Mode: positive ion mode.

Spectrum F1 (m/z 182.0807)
[182.0808, 100] <C9H12NO3+ (precursor)>
[164.0703, 51] <C9H10NO2+ (H2O lost)>
[139.9821, 45]
[136.0756, 37] <C8H10NO+ (CH2O2 lost)>
[116.9659, 23]
[122.0595, 16] <C7H8NO+ (C2H4O2 lost)>
[111.0804, 12] <C7H11O+ (C2HNO2 lost)>
[165.0543, 10] <C9H9O3+ (NH3 lost)>
[156.9970, 10]
[154.0865, 9] <C8H12NO2+ (CO lost)>
Interpretation: Composition C9H12NO3+; not identified further. (p = 1.00). It comes off at 472 s.

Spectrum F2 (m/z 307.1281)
[307.1284, 100] <C15H19N2O5+ (precursor)>
[248.1152, 24] <C13H16N2O3+•>
[289.1181, 14] <C15H17N2O4+ (H2O lost)>
[230.1047, 11] <C13H14N2O2+•>
[292.1048, 8] <C14H16N2O5+•>
[274.0948, 3] <C14H14N2O4+•>
[248.1411, 1]
[289.1503, 1]
[289.0871, 1]
Interpretation: Tentative composition C15H19N2O5+. (p = 0.82). It comes off at 478 s.

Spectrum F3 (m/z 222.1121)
[176.1068, 100] <C11H14NO+ (CH2O2 lost)>
[134.0599, 23] <C8H8NO+ (C4H8O2 lost)>
[204.0766, 19]
[222.1119, 15] <C12H16NO3+ (precursor)>
[158.0963, 8] <C11H12N+ (CH2O2 + H2O lost)>
Interpretation: Ion C12H16NO3+, likely [M+H]+ of C12H15NO3; structure open. (p = 0.91). It comes off at 469 s.

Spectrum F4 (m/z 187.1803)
[187.1803, 100] <C10H23N2O+ (precursor)>
[86.0963, 74] <C5H12N+>
[170.1537, 48] <C10H20NO+ (NH3 lost)>
[88.0215, 13]
[103.1229, 10] <C5H15N2+ (C5H8O lost)>
[114.0913, 5] <C6H12NO+ (C4H11N lost)>
[85.0646, 5] <C5H9O+>
[57.0701, 4] <C4H9+>
[83.0853, 3] <C6H11+>
[131.1178, 3] <C6H15N2O+ (C4H8 lost)>
Interpretation: Ion C10H23N2O+, likely [M+H]+ of C10H22N2O; structure open. (p = 0.96). It comes off at 495 s.
Candidates for C10H22N2O [M+H]+, with the chance of each: C5:0 Cadaverine, CCCCC(=O)NCCCCCN (in silico): 6% | N-(5-aminopentyl)-3-methylbutanamide, CC(C)CC(=O)NCCCCCN (in silico): 5% | other: 89%

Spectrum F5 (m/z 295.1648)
[295.1649, 100] <C15H23N2O4+ (precursor)>
[101.0596, 18] <C5H9O2+>
[195.1126, 14] <C10H15N2O2+>
[177.1021, 13] <C10H13N2O+>
[55.0544, 5] <C4H7+>
[83.0490, 3] <C5H7O+>
[149.1081, 3] <C9H13N2+>
Interpretation: Composition C15H23N2O4+; not identified further. (p = 0.95). It comes off at 479 s.

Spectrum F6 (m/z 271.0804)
[225.0757, 100] <C11H13O5+ (CH2O2 lost)>
[235.0597, 94] <C12H11O5+ (2 H2O lost)>
[165.0544, 85] <C9H9O3+>
[253.0705, 70] <C12H13O6+ (H2O lost)>
[207.0651, 49] <C11H11O4+ (CH2O2 + H2O lost)>
[193.0495, 42] <C10H9O4+ (C2H6O3 lost)>
[183.0647, 40] <C9H11O4+ (C3H4O3 lost)>
[271.0788, 35] <C12H15O7+ (precursor)>
[179.0705, 32] <C10H11O3+ (C2H4O4 lost)>
[151.0389, 29] <C8H7O3+>
Interpretation: Ion C12H15O7+, likely [M+H]+ of C12H14O7; structure open. (p = 0.88). It comes off at 483 s.

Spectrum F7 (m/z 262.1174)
[245.0915, 100] <C13H13N2O3+ (NH3 lost)>
[159.0916, 54] <C10H11N2+ tryptophan immonium>
[144.0805, 37] <C10H10N+>
[220.1177, 32]
[174.1122, 14]
[132.0808, 13] <C9H10N+ (*Cc1c[nH]c2ccccc12)>
[170.0592, 12] <C11H8NO+ (C2H8N2O2 lost)>
[203.0806, 11] <C11H11N2O2+ (C2H5NO lost)>
[130.0651, 10] <C9H8N+ indolylmethyl (quinolinium)>
[120.0805, 10]
Interpretation: [M+H]+, C13H15N3O3, NC(Cc1c[nH]c2ccccc12)C(=O)NCC(=O)O, Trp-gly [level 2] A positional isomer or stereoisomer could give the same spectrum. It comes off at 493 s.

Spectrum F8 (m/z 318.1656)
[159.0763, 100] <C6H11N2O3+>
[173.1282, 79] <C8H17N2O2+>
[187.0712, 59] <C7H11N2O4+>
[141.0657, 50] <C6H9N2O2+>
[201.1233, 34] <C9H17N2O3+>
[132.1020, 31] <C6H14NO2+>
[86.0962, 28] <C5H12N+>
[243.1332, 10] <C11H19N2O4+ (C2H5NO2 lost)>
[102.0550, 9] <C4H8NO2+>
[72.0807, 8] <C4H10N+>
Interpretation: Ion C13H24N3O6+, likely [M+H]+ of C13H23N3O6; structure open. (p = 0.97). It comes off at 477 s.

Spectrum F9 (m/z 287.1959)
[287.1962, 100] <C14H27N2O4+ (precursor)>
[203.1389, 48] <C9H19N2O3+ (C5H8O lost)>
[185.1283, 30] <C9H17N2O2+>
[130.0862, 25] <C6H12NO2+>
[140.1068, 22] <C8H14NO+>
[84.0806, 15] <C5H10N+>
[128.0704, 11] <C6H10NO2+>
[210.0570, 6]
[85.0647, 4] <C5H9O+>
[139.1228, 4] <C8H15N2+>
Interpretation: Ion C14H27N2O4+, likely [M+H]+ of C14H26N2O4; structure open. Class: Carboxylic acids and derivatives. (p = 0.97). It comes off at 488 s.

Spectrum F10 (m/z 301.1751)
[142.0861, 100] <C7H12NO2+>
[301.1758, 87] <C14H25N2O5+ (precursor)>
[126.1275, 15] <C8H16N+>
[241.1541, 13] <C12H21N2O3+ (C2H4O2 lost)>
[158.1172, 8] <C8H16NO2+>
[188.0920, 4] <C8H14NO4+>
Interpretation: Ion C14H25N2O5+, likely [M+H]+ of C14H24N2O5; structure open. Class: Carboxylic acids and derivatives. (p = 0.96). It comes off at 485 s.
Candidates for C14H24N2O5 [M+H]+, with the chance of each: CC(C)CC(NC(C)C(=O)N1CCCC1C(=O)O)C(=O)O: 13% | other: 87%

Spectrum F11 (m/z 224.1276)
[178.1225, 100] <C11H16NO+ (CH2O2 lost)>
[224.1274, 93] <C12H18NO3+ (precursor)>
[160.1121, 45] <C11H14N+ (CH2O2 + H2O lost)>
[206.1172, 20] <C12H16NO2+ (H2O lost)>
[199.0439, 17]
[156.9973, 14]
[120.0802, 9] <C8H10N+>
[124.0755, 9] <C7H10NO+>
[201.0591, 7]
[116.9662, 5]
Interpretation: Composition C12H18NO3+; not identified further. Class: Carboxylic acids and derivatives. (p = 1.00). It comes off at 476 s.

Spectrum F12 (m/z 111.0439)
[55.0545, 100] <C4H7+ (C2O2 lost)>
[83.0491, 81] <C5H7O+ (CO lost)>
[111.0441, 29] <C6H7O2+ (precursor)>
[67.0542, 12] <C5H7+ (CO2 lost)>
[55.0181, 7] <C3H3O+ (C3H4O lost)>
[88.0041, 7]
[65.0387, 6] <C5H5+ (CH2O2 lost)>
[97.0095, 5]
[93.0335, 4] <C6H5O+ (H2O lost)>
[53.0389, 4] <C4H5+ (C2H2O2 lost)>
Interpretation: Ion C6H7O2+, likely [M+H]+ of C6H6O2; structure open. (p = 0.92). It comes off at 478 s.
Candidates for C6H6O2 [M+H]+, with the chance of each: 2-Furanacetaldehyde, O=CCc1ccco1: 22% | Hydroquinone, Oc1ccc(O)cc1: 5% | Resorcinol, Oc1cccc(O)c1: 4% | 2-(furan-3-yl)acetaldehyde, O=CCc1ccoc1: 3% | other: 66%

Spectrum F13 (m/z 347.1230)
[167.0813, 100] <C8H11N2O2+>
[273.1230, 74] <C15H17N2O3+ (C2H2O3 lost)>
[347.1230, 59] <C17H19N2O6+ (precursor)>
[301.1176, 23] <C16H17N2O4+ (CH2O2 lost)>
[256.0970, 5] <C15H14NO3+ (C2H5NO3 lost)>
[163.0384, 4] <C9H7O3+>
Interpretation: Ion C17H19N2O6+, likely [M+H]+ of C17H18N2O6; structure open. (p = 0.95). It comes off at 485 s.

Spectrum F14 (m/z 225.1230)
[207.1127, 100] <C11H15N2O2+ (H2O lost)>
[225.1233, 29] <C11H17N2O3+ (precursor)>
[161.1070, 12] <C10H13N2+ (CH2O2 + H2O lost)>
Interpretation: Ion C11H17N2O3+, likely [M+H]+ of C11H16N2O3; structure open. (p = 0.90). It comes off at 482 s.

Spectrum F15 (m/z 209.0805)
[149.0595, 100] <C9H9O2+ (C2H4O2 lost)>
[163.0750, 35] <C10H11O2+ (CH2O2 lost)>
[191.0695, 24] <C11H11O3+ (H2O lost)>
[123.0437, 19] <C7H7O2+ (C4H6O2 lost)>
[209.0773, 9]
[147.0438, 7] <C9H7O2+ (C2H6O2 lost)>
Interpretation: Composition C11H13O4+; not identified further. (p = 1.00). It comes off at 491 s.

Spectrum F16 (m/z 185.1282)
[126.0912, 100] <C7H12NO+ (C2H5NO lost)>
[185.1279, 40] <C9H17N2O2+ (precursor)>
[125.1072, 34] <C7H13N2+ (C2H4O2 lost)>
[143.1178, 21] <C7H15N2O+ (C2H2O lost)>
[86.0964, 15] <C5H12N+ (C4H5NO2 lost)>
[72.0808, 7] <C4H10N+>
[100.0757, 6] <C5H10NO+ (C4H7NO lost)>
[98.0600, 4] <C5H8NO+ (C4H9NO lost)>
Interpretation: Composition C9H17N2O2+; not identified further. (p = 1.00). It comes off at 468 s.

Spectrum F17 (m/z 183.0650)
[165.0545, 100] <C9H9O3+ (H2O lost)>
[137.0599, 98] <C8H9O2+ (CH2O2 lost)>
[139.0863, 68]
[123.0440, 48] <C7H7O2+ (C2H4O2 lost)>
[109.0648, 37] <C7H9O+ (C2H2O3 lost)>
[95.0491, 26] <C6H7O+ (C3H4O3 lost)>
[113.9637, 20]
[111.0553, 20]
[137.0705, 18]
[93.0698, 14] <C7H9+ (C2H2O4 lost)>
Interpretation: Composition C9H11O4+; not identified further. (p = 1.00). It comes off at 471 s.

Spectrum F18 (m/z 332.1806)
[173.0921, 100] <C7H13N2O3+>
[187.1075, 87] <C8H15N2O3+>
[201.0868, 76] <C8H13N2O4+>
[215.1025, 26] <C9H15N2O4+>
[102.0549, 22] <C4H8NO2+>
[86.0965, 21] <C5H12N+>
[155.0812, 19] <C7H11N2O2+>
[72.0808, 18] <C4H10N+>
[243.1332, 17] <C11H19N2O4+ (C3H7NO2 lost)>
[132.1020, 15] <C6H14NO2+>
Interpretation: Ion C14H26N3O6+, likely [M+H]+ of C14H25N3O6; structure open. (p = 0.98). It comes off at 484 s.
Candidates for C14H25N3O6 [M+H]+, with the chance of each: Glu-Ala-Leu, CC(C)CC(NC(=O)C(C)NC(=O)C(N)CCC(=O)O)C(=O)O: 8% | Glu-Ala-Ile, CCC(C)C(NC(=O)C(C)NC(=O)C(N)CCC(=O)O)C(=O)O: 5% | other: 87%

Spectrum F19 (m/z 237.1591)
[237.1593, 100] <C13H21N2O2+ (precursor)>
[137.1073, 35] <C8H13N2+>
[101.0597, 26] <C5H9O2+>
[55.0545, 8] <C4H7+>
[83.0490, 5] <C5H7O+>
Interpretation: Composition C13H21N2O2+; not identified further. (p = 0.98). It comes off at 483 s.

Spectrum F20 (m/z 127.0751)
[81.0698, 100] <C6H9+ (CH2O2 lost)>
[127.0751, 29] <C7H11O2+ (precursor)>
[109.0646, 17] <C7H9O+ (H2O lost)>
[110.0236, 5]
Interpretation: Composition C7H11O2+; not identified further. (p = 1.00). It comes off at 491 s.

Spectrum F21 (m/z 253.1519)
[253.1520, 100] <C11H22N2NaO3+ (precursor)>
[154.0837, 12] <C6H13NNaO2+ (C5H9NO lost)>
[140.0681, 10] <C5H11NNaO2+>
[166.0863, 4] <C9H12NO2+ (C2H10NNaO lost)>
[60.0446, 2] <C2H6NO+>
[120.0806, 1] <C8H10N+>
[207.1130, 1]
[236.0365, 1]
Interpretation: Composition C11H22N2NaO3+; not identified further. Another ion of the same compound would help confirm this. (p = 0.97). It comes off at 480 s.

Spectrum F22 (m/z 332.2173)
[185.1647, 100] <C10H21N2O+>
[86.0963, 54] <C5H12N+>
[72.0807, 46] <C4H10N+>
[213.1595, 44] <C11H21N2O2+>
[233.1493, 16] <C10H21N2O4+ (C5H9NO lost)>
[215.1389, 16] <C10H19N2O3+>
[314.2067, 10] <C15H28N3O4+ (H2O lost)>
[120.0654, 5] <C4H10NO3+>
Interpretation: Ion C15H30N3O5+, likely [M+H]+ of C15H29N3O5; structure open. (p = 0.96). It comes off at 470 s.
Candidates for C15H29N3O5 [M+H]+, with the chance of each: Leu-Val-Thr, CC(C)CC(N)C(=O)NC(C(=O)NC(C(=O)O)C(C)O)C(C)C: 9% | Ile-Val-Thr, CCC(C)C(N)C(=O)NC(C(=O)NC(C(=O)O)C(C)O)C(C)C: 3% | other: 88%

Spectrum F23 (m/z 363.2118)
[309.1804, 100] <C16H25N2O4+ (3 H2O lost)>
[186.1123, 13] <C9H16NO3+>
[150.0911, 13] <C9H12NO+>
[327.1910, 11] <C16H27N2O5+ (2 H2O lost)>
[345.2017, 10] <C16H29N2O6+ (H2O lost)>
[263.1750, 9] <C15H23N2O2+>
[152.1070, 6] <C9H14NO+>
[231.1699, 6] <C11H23N2O3+>
[72.0806, 6] <C4H10N+>
[281.1857, 4] <C15H25N2O3+ (CH6O4 lost)>
Interpretation: Ion C16H31N2O7+, likely [M+H]+ of C16H30N2O7; structure open. (p = 0.76). It comes off at 495 s.

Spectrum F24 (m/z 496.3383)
[184.0731, 100] <C5H15NO4P+>
[104.1068, 55] <C5H14NO+>
[496.3385, 30] <C24H51NO7P+ (precursor)>
[478.3286, 10] <C24H49NO6P+ (H2O lost)>
[86.0964, 5] <C5H12N+>
Interpretation: Level 3: LPC 16:0 | C24H50NO7P | [M+H]+. It comes off at 496 s.

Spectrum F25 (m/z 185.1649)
[86.0963, 100] <C5H12N+ (C5H9NO lost)>
[72.0807, 67] <C4H10N+>
[159.0329, 5]
[167.1092, 4]
[185.1648, 4] <C10H21N2O+ (precursor)>
Interpretation: Composition C10H21N2O+; not identified further. (p = 1.00). It comes off at 482 s.

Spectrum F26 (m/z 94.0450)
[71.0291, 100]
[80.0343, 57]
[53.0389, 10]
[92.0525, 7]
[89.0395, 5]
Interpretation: Not annotated. It comes off at 489 s.

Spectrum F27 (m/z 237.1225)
[166.0860, 100] <C9H12NO2+ (C3H5NO lost)>
[195.1125, 44] <C10H15N2O2+ (C2H2O lost)>
[237.1252, 42] <C12H17N2O3+ (precursor)>
[120.0805, 39] <C8H10N+>
[213.9221, 11]
[191.1176, 9] <C11H15N2O+ (CH2O2 lost)>
[128.0705, 9] <C6H10NO2+>
[170.0812, 7] <C8H12NO3+ (C4H5N lost)>
[219.1129, 6] <C12H15N2O2+ (H2O lost)>
[191.1009, 6]
Interpretation: Ion C12H17N2O3+, likely [M+H]+ of C12H16N2O3; structure open. Class: Carboxylic acids and derivatives. (p = 0.96). It comes off at 490 s.
Candidates for C12H16N2O3 [M+H]+, with the chance of each: Ala-phe, CC(N)C(=O)NC(Cc1ccccc1)C(=O)O: 15% | beta-Ala-Phe, NCCC(=O)NC(Cc1ccccc1)C(=O)O: 3% | other: 82%

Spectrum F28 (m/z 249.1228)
[232.0964, 100] <C13H14NO3+ (NH3 lost)>
[249.1227, 59] <C13H17N2O3+ (precursor)>
[158.0963, 44] <C11H12N+ (C2H5NO3 lost)>
[214.0861, 37] <C13H12NO2+ (H2O + NH3 lost)>
[231.1132, 29] <C13H15N2O2+ (H2O lost)>
[172.0757, 23] <C11H10NO+ (C2H7NO2 lost)>
[188.0705, 12] <C11H10NO2+ (C2H7NO lost)>
[144.0806, 8] <C10H10N+>
[92.0827, 8]
[92.0777, 6]
Interpretation: Ion C13H17N2O3+, likely [M+H]+ of C13H16N2O3; structure open. (p = 0.78). It comes off at 496 s.
Candidates for C13H16N2O3 [M+H]+, with the chance of each: 2-amino-3-[2-(2-hydroxyethyl)-1H-indol-3-yl]propanoic acid, NC(Cc1c(CCO)[nH]c2ccccc12)C(=O)O: 19% | NC(CC12OCCC1Nc1ccccc12)C(=O)O: 3% | NC(CC12CCOC1Nc1ccccc12)C(=O)O: 3% | other: 75%

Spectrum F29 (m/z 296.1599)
[191.1177, 100] <C11H15N2O+>
[254.1495, 53] <C12H20N3O3+ (C2H2O lost)>
[296.1582, 19] <C14H22N3O4+ (precursor)>
[236.1395, 6] <C12H18N3O2+ (C2H4O2 lost)>
[278.1494, 5] <C14H20N3O3+ (H2O lost)>
Interpretation: Tentative composition C14H22N3O4+. (p = 0.80). It comes off at 486 s.

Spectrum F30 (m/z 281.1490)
[72.0808, 100] <C4H10N+ valine immonium>
[182.0809, 20] <C9H12NO3+ (*NC(Cc1ccc(O)cc1)C(=O)O)>
[281.1491, 15] <C14H21N2O4+ (precursor)>
[122.0711, 6]
[123.0790, 6]
[136.0756, 6] <C8H10NO+ tyrosine immonium>
[136.0620, 5]
[55.0546, 4] <C4H7+>
Interpretation: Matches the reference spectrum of Val-Tyr. Formula C14H20N2O4, ion [M+H]+, structure CC(C)C(N)C(=O)NC(Cc1ccc(O)cc1)C(=O)O. It comes off at 486 s.

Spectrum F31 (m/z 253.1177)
[166.0862, 100] <C9H12NO2+ (C3H5NO2 lost)>
[60.0446, 47] <C2H6NO+>
[120.0806, 32] <C8H10N+>
[207.1128, 29] <C11H15N2O2+ (CH2O2 lost)>
[253.1183, 29] <C12H17N2O4+ (precursor)>
[235.1078, 10] <C12H15N2O3+ (H2O lost)>
Interpretation: C12H16N2O4, [M+H]+: Ser-phe or an isomer (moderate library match). NC(CO)C(=O)NC(Cc1ccccc1)C(=O)O. Compound class: Organic acids and derivatives / Carboxylic acids and derivatives. It comes off at 477 s.

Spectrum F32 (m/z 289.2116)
[289.2115, 100] <C14H29N2O4+ (precursor)>
[271.2013, 15] <C14H27N2O3+ (H2O lost)>
[205.1545, 14] <C9H21N2O3+ (C5H8O lost)>
[187.1437, 11] <C9H19N2O2+>
[130.0862, 9] <C6H12NO2+>
[84.0807, 8] <C5H10N+>
[142.1225, 4] <C8H16NO+>
[124.1119, 4] <C8H14N+>
[253.1916, 4] <C14H25N2O2+ (2 H2O lost)>
[169.1331, 3] <C9H17N2O+>
Interpretation: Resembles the [M+H]+ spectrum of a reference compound (CC(=O)NC(CCCCNC(C)CO)C(=O)O, m/z 247.1652); the precursor differs by +C3H6. Ion C14H29N2O4+, neutral C14H28N2O4. The scaffold is a hypothesis. It comes off at 495 s.

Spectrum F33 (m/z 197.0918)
[179.0813, 100] <C9H11N2O2+ (H2O lost)>
[197.0919, 80] <C9H13N2O3+ (precursor)>
[161.0708, 14] <C9H9N2O+ (2 H2O lost)>
[149.0705, 9] <C8H9N2O+ (CH4O2 lost)>
[167.0816, 5] <C8H11N2O2+ (CH2O lost)>
Interpretation: Composition C9H13N2O3+; not identified further. (p = 1.00). It comes off at 473 s.

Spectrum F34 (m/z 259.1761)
[259.1762, 100] <C11H23N4O3+ (precursor)>
[242.1495, 15] <C11H20N3O3+ (NH3 lost)>
[158.0923, 12] <C6H12N3O2+ (*C(CCCNC(=N)N)C(=O)O)>
[175.1189, 11] <C6H15N4O2+ (*NC(CCCNC(=N)N)C(=O)O)>
[200.1282, 9] <C10H18NO3+ (*CCCC(NC(=O)CCCC)C(=O)O)>
[199.1435, 5] <C10H19N2O2+ (CH4N2O lost)>
[115.0866, 4] <C5H11N2O+>
[70.0651, 4] <C4H8N+>
[116.0706, 3] <C5H10NO2+>
[112.0867, 3] <C5H10N3+>
Interpretation: [M+H]+ of Arg-C5:0 (C11H22N4O3); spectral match. C(CCC(NC(=O)CCCC)C(=O)O)NC(=N)N Stereochemistry is not determined. It comes off at 480 s.

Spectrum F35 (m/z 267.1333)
[74.0600, 100] <C3H8NO+>
[166.0860, 76] <C9H12NO2+ (*NC(Cc1ccccc1)C(=O)O)>
[267.1339, 26] <C13H19N2O4+ (precursor)>
[120.0806, 18] <C8H10N+ phenylalanine immonium>
[221.1280, 15] <C12H17N2O2+ (CH2O2 lost)>
[249.1231, 8] <C13H17N2O3+ (H2O lost)>
[56.0497, 7] <C3H6N+>
Interpretation: H-Thr-Phe-OH, C13H18N2O4, [M+H]+, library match (level 2). SMILES CC(O)C(N)C(=O)NC(Cc1ccccc1)C(=O)O. It comes off at 489 s.

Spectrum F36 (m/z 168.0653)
[140.0705, 100] <C7H10NO2+ (CO lost)>
[69.0699, 69] <C5H9+ (C3HNO3 lost)>
[168.0653, 40] <C8H10NO3+ (precursor)>
[112.0756, 25] <C6H10NO+ (C2O2 lost)>
[70.0652, 12] <C4H8N+ (C4H2O3 lost)>
[97.0647, 6] <C6H9O+ (C2HNO2 lost)>
[95.0490, 6] <C6H7O+ (C2H3NO2 lost)>
[123.0438, 5] <C7H7O2+ (CH3NO lost)>
Interpretation: Composition C8H10NO3+; not identified further. (p = 0.99). It comes off at 473 s.

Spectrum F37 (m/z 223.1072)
[166.0862, 100] <C9H12NO2+ (*NC(Cc1ccccc1)C(=O)O)>
[120.0807, 85] <C8H10N+ phenylalanine immonium>
[177.1022, 34] <C10H13N2O+ (CH2O2 lost)>
[223.1087, 7] <C11H15N2O3+ (precursor)>
Interpretation: [M+H]+, C11H14N2O3, C(c1ccccc1)C(NC(=O)CN)C(=O)O, Glycyl-L-phenylalanine [level 2]. It comes off at 484 s.

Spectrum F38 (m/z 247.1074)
[152.0705, 100] <C8H10NO2+ (C5H5NO lost)>
[247.1073, 94] <C13H15N2O3+ (precursor)>
[219.1124, 87] <C12H15N2O2+ (CO lost)>
[68.0496, 24] <C4H6N+>
[201.1021, 14] <C12H13N2O+ (CH2O2 lost)>
[120.0806, 9] <C8H10N+>
Interpretation: Composition C13H15N2O3+; not identified further. (p = 0.99). It comes off at 487 s.

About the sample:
Source: Homo sapiens
Preparation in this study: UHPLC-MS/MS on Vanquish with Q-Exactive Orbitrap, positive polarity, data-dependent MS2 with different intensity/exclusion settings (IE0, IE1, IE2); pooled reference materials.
Extract: lyophilized
Method: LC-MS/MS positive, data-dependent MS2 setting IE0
Treatment: omnivore diet
Material: stool
Study: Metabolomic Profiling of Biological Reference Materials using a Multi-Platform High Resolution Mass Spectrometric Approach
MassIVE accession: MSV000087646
